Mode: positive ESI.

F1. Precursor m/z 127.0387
53.0391 (130) "C4H5+" / 55.0183 (212) "C3H3O+" / 56.9652 (68) / 57.0339 (40) "C3H5O+" / 68.9824 (43) / 69.0337 (999) "C4H5O+" / 71.0493 (93) "C4H7O+" / 81.0336 (594) "C5H5O+" / 81.0445 (85) / 82.0138 (55) / 82.0653 (50) / 83.0127 (85) "C4H3O2+" / 84.9597 (141) / 85.0284 (51) "C4H5O2+" / 86.9927 (142) / 97.0283 (266) "C5H5O2+" / 99.0440 (117) "C5H7O2+" / 100.0242 (394) / 105.0032 (399) / 109.0283 (559) "C6H5O2+" / 118.0347 (205) / 119.0187 (102) / 123.0136 (92) / 127.0388 (355) "C6H7O3+ precursor"
What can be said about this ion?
Composition C6H7O3+; not identified further. Confidence 1.00. tR 0.2 min.

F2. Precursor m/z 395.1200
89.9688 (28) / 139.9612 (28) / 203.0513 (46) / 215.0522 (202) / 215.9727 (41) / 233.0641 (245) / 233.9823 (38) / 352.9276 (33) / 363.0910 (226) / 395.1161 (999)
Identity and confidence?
No confident match or formula. tR 0.3 min.

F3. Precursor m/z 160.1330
55.0547 (172) "C4H7+" / 60.0812 (268) "C3H10N+" / 70.0653 (43) "C4H8N+" / 72.9375 (39) / 83.0493 (82) "C5H7O+" / 86.0601 (49) "C4H8NO+" / 86.0967 (23) "C5H12N+" / 87.0440 (63) "C4H7O2+" / 98.0599 (49) "C5H8NO+" / 100.0756 (56) "C5H10NO+" / 101.0597 (532) "C5H9O2+" / 104.0704 (42) "C4H10NO2+" / 113.9635 (41) / 114.0912 (60) "C6H12NO+" / 116.0471 (201) / 119.0185 (56) / 131.9739 (23) / 142.0862 (92) / 160.1331 (999) "C8H18NO2+ precursor"
Which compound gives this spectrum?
Composition C8H18NO2+; not identified further. Confidence 1.00. tR 0.3 min.

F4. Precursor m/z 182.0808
87.0441 (289) "C4H7O2+" / 91.0542 (67) "C7H7+" / 95.0492 (83) "C6H7O+" / 96.0443 (325) "C5H6NO+" / 119.0490 (254) "C8H7O+" / 123.0439 (393) "C7H7O2+" / 136.0756 (999) "C8H10NO+" / 147.0440 (204) "C9H7O2+" / 159.0128 (65) / 164.0704 (56) "C9H10NO2+" / 165.0546 (370) "C9H9O3+" / 182.0807 (421) "C9H12NO3+ precursor"
Which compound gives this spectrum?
Composition C9H12NO3+; not identified further. Class: Carboxylic acids and derivatives. Confidence 1.00. tR 0.3 min.

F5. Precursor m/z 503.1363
177.0157 (350) "C7H6NaO4+" / 178.0234 (132) "C7H7NaO4+•" / 179.0316 (72) "C7H8NaO4+" / 185.0421 (116) "C6H10NaO5+" / 340.0759 (142) "C13H17NaO9+•" / 341.0844 (980) "C13H18NaO9+" / 342.0872 (48) / 503.1356 (999) "C19H28NaO14+ precursor"
What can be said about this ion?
Likely formula C19H28O14 ([M+Na]+, ion C19H28NaO14+). Class: Organooxygen compounds. Confidence 0.99. tR 0.4 min.
Candidates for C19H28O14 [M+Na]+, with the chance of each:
  COc1cc(O)cc(OC2OC(CO)C(O)C(O)C2O)c1OC1OC(CO)C(O)C(O)C1O (in silico): 0.11
  COc1c(OC2OC(CO)C(O)C(O)C2O)ccc(OC2OC(CO)C(O)C(O)C2O)c1O (in silico): 0.04
  COc1cc(OC2OC(CO)C(O)C(O)C2O)cc(O)c1OC1OC(CO)C(O)C(O)C1O (in silico): 0.04
  something else: 0.81

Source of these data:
Sample origin: Homo sapiens
Instrument: Q Exactive
Study design: Human stool metabolomics from healthy adults sampled at baseline and during sleep restriction or sleep loss. Samples were collected at two visits, with repeated injections of each sample. Blanks, wash runs and a standard mix serve as controls.
Preparation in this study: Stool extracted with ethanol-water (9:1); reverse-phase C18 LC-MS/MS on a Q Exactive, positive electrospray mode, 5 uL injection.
Sample: time: visit 1; extract: ethanol-water (9:1); method: C18 reverse phase, positive mode, Q Exactive; material: stool; treatment: sleep restriction/sleep loss
Dataset: ONR Primary - Stool
